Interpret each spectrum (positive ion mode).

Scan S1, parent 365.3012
{"peak_list": {"174.1490": [100, "C9H20NO2+"],"365.3010": [29, "C18H41N2O5+ (precursor)"],"156.1385": [21, "C9H18NO+"],"98.0965": [10, "C6H12N+"],"128.1435": [7, "C8H18N+"],"116.1070": 4,"114.0914": 4,"184.1697": 3,"200.1648": 3,"202.1803": 3,"203.0525": 3,"206.1212": 2,"158.1543": 2}}
Interpretation: C18H41N2O5+; most likely C18H40N2O5 as [M+H]+. No structure assigned. Class: Organonitrogen compounds. RT = 40 s.
Structure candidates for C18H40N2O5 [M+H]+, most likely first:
CC(O)CN(CC(C)O)CC(C)OC(C)CN(CC(C)O)CC(C)O: 0.42
CC(O)CN(CC(C)O)C(C)COCC(C)N(CC(C)O)CC(C)O (in silico): 0.08
something else: 0.50

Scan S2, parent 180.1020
{"peak_list": {"180.1017": [100, "C10H14NO2+ (precursor)"],"162.0917": [20, "C10H12NO+ (H2O lost)"],"134.0965": [7, "C9H12N+ (CH2O2 lost)"],"157.0183": 6,"121.0887": 5,"120.0809": [4, "C8H10N+ (C2H4O2 lost)"],"136.0758": [3, "C8H10NO+ (C2H4O lost)"],"122.0606": [3, "C7H8NO+ (C3H6O lost)"],"79.0545": [2, "C6H7+"],"152.0701": [2, "C8H10NO2+ (C2H4 lost)"],"137.0826": 2,"162.0551": 1,"134.0601": [1, "C8H8NO+ (C2H6O lost)"],"174.9854": 1,"162.1283": 1,"94.0654": [1, "C6H8N+ (C4H6O2 lost)"],"128.9866": 1,"106.0652": [1, "C7H8N+ (C3H6O2 lost)"],"114.9711": 1,"124.1121": [1, "C8H14N+ (C2O2 lost)"],"152.1072": [1, "C9H14NO+ (CO lost)"],"120.0571": 1,"143.0023": 1,"138.0914": 1,"121.0649": 1,"110.0602": 1,"119.0732": 1,"124.0759": 1,"99.0440": 1,"85.0287": 1,"134.0689": 1,"153.0660": 1,"82.0655": 1,"135.0808": 1,"97.1014": 1,"107.0856": 1}}
Interpretation: C10H14NO2+; most likely C10H13NO2 as [M+H]+. No structure assigned. RT = 56 s.
Structure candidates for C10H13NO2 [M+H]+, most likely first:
fusaric acid, CCCCc1ccc(C(=O)O)nc1: 0.09
3-(5-ethyl-2-pyridinyl)propanoic acid, CCc1ccc(CCC(=O)O)nc1: 0.04
something else: 0.87

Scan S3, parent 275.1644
{"peak_list": {"275.1642": [100, "C17H23O3+ (precursor)"],"109.0649": [72, "C7H9O+"],"257.1539": [33, "C17H21O2+ (H2O lost)"],"199.1120": [11, "C14H15O+ (C3H8O2 lost)"],"147.0806": [7, "C10H11O+"],"215.1435": [6, "C15H19O+ (C2H4O2 lost)"],"119.0857": [5, "C9H11+"],"95.0493": [5, "C6H7O+"],"193.0847": 5,"173.0963": [3, "C12H13O+"],"99.0441": [3, "C5H7O2+"],"239.1465": 3,"127.0755": 3,"257.0442": 3,"175.1116": 2,"93.0700": 2,"97.0648": 2,"171.1169": 2,"101.0598": 2,"81.0701": 2,"125.0598": 2,"217.1045": 2,"123.0805": 2,"135.0807": 2,"149.0964": 2,"105.0699": 1,"151.0755": 1,"85.0651": 1}}
Interpretation: Composition C17H23O3+; not identified further. RT = 42 s

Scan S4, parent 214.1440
{"peak_list": {"214.1439": [100, "C11H20NO3+ (precursor)"],"156.1021": [11, "C8H14NO2+ (C3H6O lost)"],"83.0494": [9, "C5H7O+"],"196.1334": [8, "C11H18NO2+ (H2O lost)"],"128.9509": 7,"86.0966": [6, "C5H12N+"],"114.0914": [6, "C6H12NO+"],"132.1020": [4, "C6H14NO2+ (C5H6O lost)"],"111.0804": [4, "C7H11O+"],"170.1175": [4, "C9H16NO2+ (C2H4O lost)"],"146.9612": 4,"196.1697": 3,"156.1382": [3, "C9H18NO+ (C2H2O2 lost)"],"98.0967": [3, "C6H12N+"],"81.0701": [3, "C6H9+"],"95.0492": [3, "C6H7O+"],"128.1069": [3, "C7H14NO+ (C4H6O2 lost)"],"144.1384": [3, "C8H18NO+ (C3H2O2 lost)"],"154.1230": [2, "C9H16NO+ (C2H4O2 lost)"],"140.1072": [2, "C8H14NO+ (C3H6O2 lost)"],"141.0011": 2,"95.0854": [2, "C7H11+"],"100.1120": [2, "C6H14N+"],"151.0756": [2, "C9H11O2+ (C2H9NO lost)"],"126.0914": [2, "C7H12NO+ (C4H8O2 lost)"],"112.0757": [2, "C6H10NO+"],"154.0864": [2, "C8H12NO2+ (C3H8O lost)"],"163.0185": 2,"101.0597": [2, "C5H9O2+"],"123.0807": 2,"138.0915": [1, "C8H12NO+ (C3H8O2 lost)"],"179.0707": 1,"172.1334": [1, "C9H18NO2+ (C2H2O lost)"],"197.0808": 1,"137.0597": [1, "C8H9O2+ (C3H11NO lost)"],"96.0808": [1, "C6H10N+"]}}
Interpretation: Composition C11H20NO3+; not identified further. RT = 48 s

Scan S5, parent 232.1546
{"peak_list": {"232.1544": [100, "C11H22NO4+ (precursor)"],"214.1439": [42, "C11H20NO3+ (H2O lost)"],"172.1333": [26, "C9H18NO2+ (C2H4O2 lost)"],"169.0861": [23, "C9H13O3+ (C2H9NO lost)"],"116.1072": [14, "C6H14NO+"],"197.0811": 13,"215.0917": 13,"98.0966": [11, "C6H12N+"],"109.0650": [11, "C7H9O+"],"156.1021": [8, "C8H14NO2+ (C3H8O2 lost)"],"151.0755": [8, "C9H11O2+ (C2H11NO2 lost)"],"179.0705": 7,"99.0442": [6, "C5H7O2+"],"137.0599": [5, "C8H9O2+ (C3H13NO2 lost)"],"114.0914": [4, "C6H12NO+"],"155.0703": [4, "C8H11O3+ (C3H11NO lost)"],"174.1126": [3, "C8H16NO3+ (C3H6O lost)"],"196.1332": [3, "C11H18NO2+ (2 H2O lost)"],"95.0493": [3, "C6H7O+"],"138.0914": [3, "C8H12NO+ (C3H10O3 lost)"],"154.1230": [3, "C9H16NO+ (C2H6O3 lost)"],"214.1794": 3,"134.1176": [3, "C6H16NO2+ (C5H6O2 lost)"],"139.0390": 3,"110.0965": [3, "C7H12N+"],"170.1180": [2, "C9H16NO2+ (C2H6O2 lost)"],"81.0701": [2, "C6H9+"],"208.9547": 2,"111.0441": [2, "C6H7O2+"],"127.0754": 2,"99.0805": [2, "C6H11O+"],"157.0497": 2,"140.0708": 2,"141.0910": [2, "C8H13O2+ (C3H9NO2 lost)"],"128.1068": [2, "C7H14NO+"],"98.0601": [2, "C5H8NO+"]}}
Interpretation: Composition C11H22NO4+; not identified further. RT = 58 s

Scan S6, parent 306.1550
{"peak_list": {"253.1073": [100, "C13H17O5+ (2 H2O + NH3 lost)"],"174.1491": [64, "C9H20NO2+"],"271.1182": [53, "C13H19O6+ (H2O + NH3 lost)"],"99.0442": [46, "C5H7O2+"],"235.0968": [45, "C13H15O4+ (H9NO3 lost)"],"207.1017": [41, "C12H15O3+ (CH9NO4 lost)"],"156.1386": [36, "C9H18NO+"],"183.1017": [33, "C10H15O3+"],"225.1120": [32, "C12H17O4+ (CH7NO3 lost)"],"155.0705": [32, "C8H11O3+"],"193.0862": [31, "C11H13O3+"],"165.0912": 31,"98.0966": 31,"288.1826": 30,"141.0548": [28, "C7H9O3+"],"95.0493": [28, "C6H7O+"],"271.0822": 22,"289.1286": [20, "C13H21O7+ (NH3 lost)"],"189.0910": [19, "C12H13O2+"],"125.0600": [18, "C7H9O2+"],"116.1071": 18,"109.0650": [17, "C7H9O+"],"211.0965": [17, "C11H15O4+ (C2H9NO3 lost)"],"225.0771": 16,"217.0856": [16, "C13H13O3+ (H11NO4 lost)"],"127.0754": 16,"253.0704": 15,"113.0599": [14, "C6H9O2+"],"81.0701": [13, "C6H9+"],"207.0661": [12, "C11H11O4+ (C2H13NO3 lost)"],"147.0804": [12, "C10H11O+"],"101.0598": [11, "C5H9O2+"],"175.0751": [10, "C11H11O2+"],"191.1071": [10, "C12H15O2+"],"161.0962": [10, "C11H13O+"],"137.0598": [10, "C8H9O2+"]}}
Interpretation: Composition C13H24NO7+; not identified further. RT = 46 s

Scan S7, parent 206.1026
{"peak_list": {"171.0653": [100, "C8H11O4+ (H2O + NH3 lost)"],"125.0598": [63, "C7H9O2+ (CH7NO3 lost)"],"81.0701": [34, "C6H9+"],"153.0547": [23, "C8H9O3+ (2 H2O + NH3 lost)"],"129.0547": [14, "C6H9O3+ (C2H7NO2 lost)"],"79.0545": [11, "C6H7+"],"97.0649": [8, "C6H9O+"],"150.0915": 7,"143.0704": [7, "C7H11O3+ (CH5NO2 lost)"],"189.0757": [7, "C8H13O5+ (NH3 lost)"],"101.0598": [7, "C5H9O2+"],"111.0441": [5, "C6H7O2+ (C2H9NO3 lost)"],"135.0441": [5, "C8H7O2+ (H9NO3 lost)"],"188.1280": 4,"153.0908": 3,"188.0825": 3,"188.1071": 3,"107.0492": 3,"189.0581": 2,"160.1333": 2}}
Interpretation: C8H16NO5+; most likely C8H12O5 as [M+NH4]+. No structure assigned. RT = 45 s

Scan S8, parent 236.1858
{"peak_list": {"236.1855": [100, "C11H26NO4+ (precursor)"],"174.1490": [72, "C9H20NO2+ (C2H6O2 lost)"],"156.1385": [35, "C9H18NO+ (C2H8O3 lost)"],"98.0965": [22, "C6H12N+"],"218.1752": [17, "C11H24NO3+ (H2O lost)"],"218.1178": 8,"183.1018": 8,"116.1071": [8, "C6H14NO+"],"114.0914": [7, "C6H12NO+"],"113.0836": 6,"183.0656": 5,"155.0706": 4,"201.0757": 4,"95.0493": [4, "C6H7O+"],"81.0701": [3, "C6H9+"],"138.1279": [3, "C9H16N+ (C2H10O4 lost)"],"218.0800": 3,"96.0808": 3,"165.0912": 3,"113.0598": 3,"160.1334": 2,"213.0341": 2,"99.0441": 2,"137.0600": 2,"176.1066": 2,"190.0844": 2,"165.0545": 2,"101.0599": 2,"190.1226": 2,"192.1015": 2,"141.0549": 2}}
Interpretation: Composition C11H26NO4+; not identified further. RT = 56 s

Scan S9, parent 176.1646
{"peak_list": {"98.0964": [100, "C6H12N+ (C3H10O2 lost)"],"116.1070": [90, "C6H14NO+ (C3H8O lost)"],"176.1646": [65, "C9H22NO2+ (precursor)"],"101.0597": 61,"158.1541": [41, "C9H20NO+ (H2O lost)"],"100.1121": [11, "C6H14N+ (C3H8O2 lost)"],"141.0546": 7,"125.0025": 5,"106.9920": 4,"81.0700": 3,"140.1434": 3}}
Interpretation: C9H22NO2+; most likely C9H21NO2 as [M+H]+. No structure assigned. Class: Organonitrogen compounds. RT = 56 s.
Structure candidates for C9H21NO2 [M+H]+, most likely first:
1-[2-hydroxypropyl(propyl)amino]propan-2-ol, CCCN(CC(C)O)CC(C)O: 0.13
something else: 0.87

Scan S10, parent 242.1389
{"peak_list": {"242.1390": [100, "C12H20NO4+ (precursor)"],"126.0915": [24, "C7H12NO+"],"224.1277": [15, "C12H18NO3+ (H2O lost)"],"179.1069": [8, "C11H15O2+ (CH5NO2 lost)"],"224.1633": 8,"114.0913": [6, "C6H12NO+"],"151.0758": [5, "C9H11O2+ (C3H9NO2 lost)"],"109.1013": [5, "C8H13+"],"128.0707": [4, "C6H10NO2+"],"179.0700": [4, "C10H11O3+ (C2H9NO lost)"],"182.1174": [4, "C10H16NO2+ (C2H4O2 lost)"],"225.0255": 4,"225.0699": 4,"132.1019": [3, "C6H14NO2+"],"109.0649": [3, "C7H9O+"],"126.1277": [3, "C8H16N+"],"81.0703": [3, "C6H9+"],"196.1318": 3,"119.0858": [3, "C9H11+"],"107.0857": [3, "C8H11+"],"133.1013": 3,"105.0700": [3, "C8H9+"],"206.1163": 3,"142.0868": [3, "C7H12NO2+"],"123.0803": 3,"93.0698": [3, "C7H9+"],"82.0653": [3, "C5H8N+"],"140.1066": [3, "C8H14NO+"],"166.0859": [2, "C9H12NO2+ (C3H8O2 lost)"],"137.0963": 2,"87.0442": [2, "C4H7O2+"],"99.0442": [2, "C5H7O2+"],"84.0810": [2, "C5H10N+"],"96.0808": [2, "C6H10N+"],"224.0931": 2,"184.1332": [2, "C10H18NO2+ (C2H2O2 lost)"]}}
Interpretation: C12H20NO4+; most likely C12H19NO4 as [M+H]+. No structure assigned. RT = 60 s

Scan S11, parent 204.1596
{"peak_list": {"204.1595": [100, "C10H22NO3+ (precursor)"],"174.1490": [74, "C9H20NO2+ (CH2O lost)"],"186.1490": [26, "C10H20NO2+ (H2O lost)"],"156.1385": [17, "C9H18NO+ (CH4O2 lost)"],"98.0965": [15, "C6H12N+"],"128.1070": [11, "C7H14NO+ (C3H8O2 lost)"],"172.1333": [10, "C9H18NO2+ (CH4O lost)"],"146.1177": [9, "C7H16NO2+ (C3H6O lost)"],"116.1071": [6, "C6H14NO+ (C4H8O2 lost)"],"114.0914": [6, "C6H12NO+ (C4H10O2 lost)"],"138.0551": 4,"109.0649": [4, "C7H9O+ (C3H13NO2 lost)"],"169.0860": 4,"125.0598": 4,"126.0550": 3,"151.0754": 3,"123.0441": 3,"144.1019": 3,"81.0701": 3,"96.0808": 2,"141.0548": 2,"99.0442": 2,"84.0445": 2,"144.0655": 2,"138.1278": 2,"126.0913": 2,"169.0497": 2,"186.1151": 2,"141.0912": 2,"187.0600": 2,"154.1228": 2,"113.0838": 2,"123.0804": 1}}
Interpretation: Composition C10H22NO3+; not identified further. RT = 54 s

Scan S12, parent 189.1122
{"peak_list": {"95.0492": [100, "C6H7O+ (C3H10O3 lost)"],"153.0910": 54,"109.0649": [50, "C7H9O+ (C2H8O3 lost)"],"93.0699": [17, "C7H9+ (C2H8O4 lost)"],"111.0805": [17, "C7H11O+ (C2H6O3 lost)"],"125.0597": [11, "C7H9O2+ (C2H8O2 lost)"],"135.0804": 10,"81.0700": [9, "C6H9+"],"171.1015": [8, "C9H15O3+ (H2O lost)"],"83.0493": [6, "C5H7O+"],"79.0544": 4,"107.0856": 4,"153.0554": 4,"97.0648": 3,"125.0960": 3,"171.0474": 3,"91.0543": 2,"111.0441": 2,"129.0547": 2,"171.0650": 2,"189.1119": [2, "C9H17O4+ (precursor)"]}}
Interpretation: C9H17O4+; most likely C9H16O4 as [M+H]+. No structure assigned. RT = 60 s

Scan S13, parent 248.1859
{"peak_list": {"230.1753": [100, "C12H24NO3+ (H2O lost)"],"172.1334": [57, "C9H18NO2+ (C3H8O2 lost)"],"248.1859": [34, "C12H26NO4+ (precursor)"],"116.1071": [33, "C6H14NO+"],"98.0966": [20, "C6H12N+"],"114.0915": [15, "C6H12NO+"],"154.1228": [15, "C9H16NO+ (C3H10O3 lost)"],"213.0760": 15,"230.1411": 12,"97.0650": [11, "C6H9O+"],"212.1647": [11, "C12H22NO2+ (2 H2O lost)"],"224.9277": 10,"167.0706": 9,"195.0654": 9,"115.0755": [9, "C6H11O2+"],"96.0809": [5, "C6H10N+"],"134.1176": [5, "C6H16NO2+"],"185.0809": 5,"195.1019": 4,"169.0861": 4,"153.0549": 4,"81.0701": [4, "C6H9+"],"231.0872": 4,"125.0597": 4,"109.0649": 3,"151.0752": 3,"149.0599": 2,"99.0442": 2,"213.1101": 2}}
Interpretation: C12H26NO4+; most likely C12H25NO4 as [M+H]+. No structure assigned. RT = 58 s.
Structure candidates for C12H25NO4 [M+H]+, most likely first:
6-[bis(2-hydroxypropyl)amino]hexanoic acid, CC(O)CN(CCCCCC(=O)O)CC(C)O: 0.14
something else: 0.86

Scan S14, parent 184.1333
{"peak_list": {"184.1334": [100, "C10H18NO2+ (precursor)"],"126.0915": [41, "C7H12NO+ (C3H6O lost)"],"109.0649": [26, "C7H9O+ (C3H9NO lost)"],"166.1228": [16, "C10H16NO+ (H2O lost)"],"81.0701": [15, "C6H9+"],"139.1118": [13, "C9H15O+ (CH3NO lost)"],"161.0101": 6,"126.1278": [6, "C8H16N+ (C2H2O2 lost)"],"121.1013": 5,"98.0966": [4, "C6H12N+ (C4H6O2 lost)"],"142.0499": 4,"93.0699": [3, "C7H9+ (C3H9NO2 lost)"],"138.1276": [3, "C9H16N+ (CH2O2 lost)"],"113.9638": 3,"114.0915": [3, "C6H12NO+ (C4H6O lost)"],"124.0757": [3, "C7H10NO+ (C3H8O lost)"],"166.0841": 3,"156.1385": [3, "C9H18NO+ (CO lost)"],"84.0809": [2, "C5H10N+"],"138.0914": [2, "C8H12NO+ (C2H6O lost)"],"142.0861": [2, "C7H12NO2+ (C3H6 lost)"],"86.0601": [2, "C4H8NO+ (C6H10O lost)"],"96.0810": [2, "C6H10N+ (C4H8O2 lost)"],"79.0544": [2, "C6H7+"],"125.0597": [2, "C7H9O2+ (C3H9N lost)"],"132.9785": 2,"124.1123": 1,"166.0497": 1,"140.1075": 1,"110.0606": 1,"152.0709": 1,"108.0809": 1,"95.0492": 1,"102.0915": 1,"114.9665": 1,"138.0548": 1}}
Interpretation: Composition C10H18NO2+; not identified further. RT = 55 s

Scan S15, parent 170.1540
{"peak_list": {"125.0962": 100,"170.1541": [76, "C10H20NO+ (precursor)"],"81.0701": [6, "C6H9+ (C4H11NO lost)"],"128.0707": 5,"152.0704": 4,"107.0856": 4,"110.0601": 3,"152.1070": 3,"111.0442": 2,"124.0758": 2,"110.0684": 2,"79.0545": 2}}
Interpretation: Composition C10H20NO+; not identified further. RT = 62 s

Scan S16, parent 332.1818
{"peak_list": {"158.0814": [100, "C7H12NO3+"],"332.1825": [75, "C14H26N3O6+ (precursor)"],"140.0708": [45, "C7H10NO2+"],"175.1080": [7, "C7H15N2O3+"],"314.1696": 7,"315.1558": [7, "C14H23N2O6+ (NH3 lost)"],"157.0974": [5, "C7H13N2O2+"],"112.0759": [5, "C6H10NO+"],"146.1177": 3,"279.0867": 2,"297.0980": 2}}
Interpretation: Composition C14H26N3O6+; not identified further. RT = 60 s

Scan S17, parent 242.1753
{"peak_list": {"242.1752": [100, "C13H24NO3+ (precursor)"],"126.1279": [12, "C8H16N+"],"179.1069": [10, "C11H15O2+ (C2H9NO lost)"],"224.1645": [8, "C13H22NO2+ (H2O lost)"],"109.1014": [5, "C8H13+"],"126.0915": [5, "C7H12NO+"],"81.0701": [5, "C6H9+"],"133.1013": 4,"224.1272": 3,"197.1170": [3, "C11H17O3+ (C2H7N lost)"],"119.0855": [3, "C9H11+"],"105.0701": [3, "C8H9+"],"191.0135": 3,"99.0442": [3, "C5H7O2+"],"184.1335": [2, "C10H18NO2+ (C3H6O lost)"],"175.0966": 2,"151.1118": 2,"87.0443": [2, "C4H7O2+"],"137.0963": 2,"151.0758": 2,"101.0235": [2, "C4H5O3+"],"182.1542": [2, "C11H20NO+ (C2H4O2 lost)"],"86.0967": [2, "C5H12N+"],"210.0743": 2,"114.0915": [2, "C6H12NO+"],"93.0701": [2, "C7H9+"],"161.0960": [2, "C11H13O+ (C2H11NO2 lost)"],"109.0650": [2, "C7H9O+"],"97.1014": [2, "C7H13+"],"122.0969": [2, "C8H12N+"],"173.0029": 1,"210.1491": [1, "C12H20NO2+ (CH4O lost)"],"123.0806": 1,"182.1175": [1, "C10H16NO2+ (C3H8O lost)"],"125.0599": [1, "C7H9O2+"],"140.1075": [1, "C8H14NO+"]}}
Interpretation: Composition C13H24NO3+; not identified further. RT = 42 s

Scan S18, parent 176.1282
{"peak_list": {"98.0965": [100, "C6H12N+ (C2H6O3 lost)"],"116.1070": [96, "C6H14NO+ (C2H4O2 lost)"],"101.0597": [64, "C5H9O2+ (C3H9NO lost)"],"158.1542": 45,"176.1287": [26, "C8H18NO3+ (precursor)"],"100.1121": [11, "C6H14N+ (C2H4O3 lost)"],"125.0026": 6,"141.0547": 6,"106.9920": 4,"140.1435": 3,"81.0701": 3,"158.0031": 2}}
Interpretation: C8H18NO3+; most likely C8H17NO3 as [M+H]+. No structure assigned. Class: Carboxylic acids and derivatives. RT = 56 s

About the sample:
Source given for the study: environmental samples
Mass spectrometer: Q Exactive
Study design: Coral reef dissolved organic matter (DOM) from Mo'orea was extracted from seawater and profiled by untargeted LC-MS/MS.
Method: Q Exactive LC-MS/MS, PPL extract
Material: seawater DOM (PPL extract)
Setting: coral reef, Mo'orea
Title: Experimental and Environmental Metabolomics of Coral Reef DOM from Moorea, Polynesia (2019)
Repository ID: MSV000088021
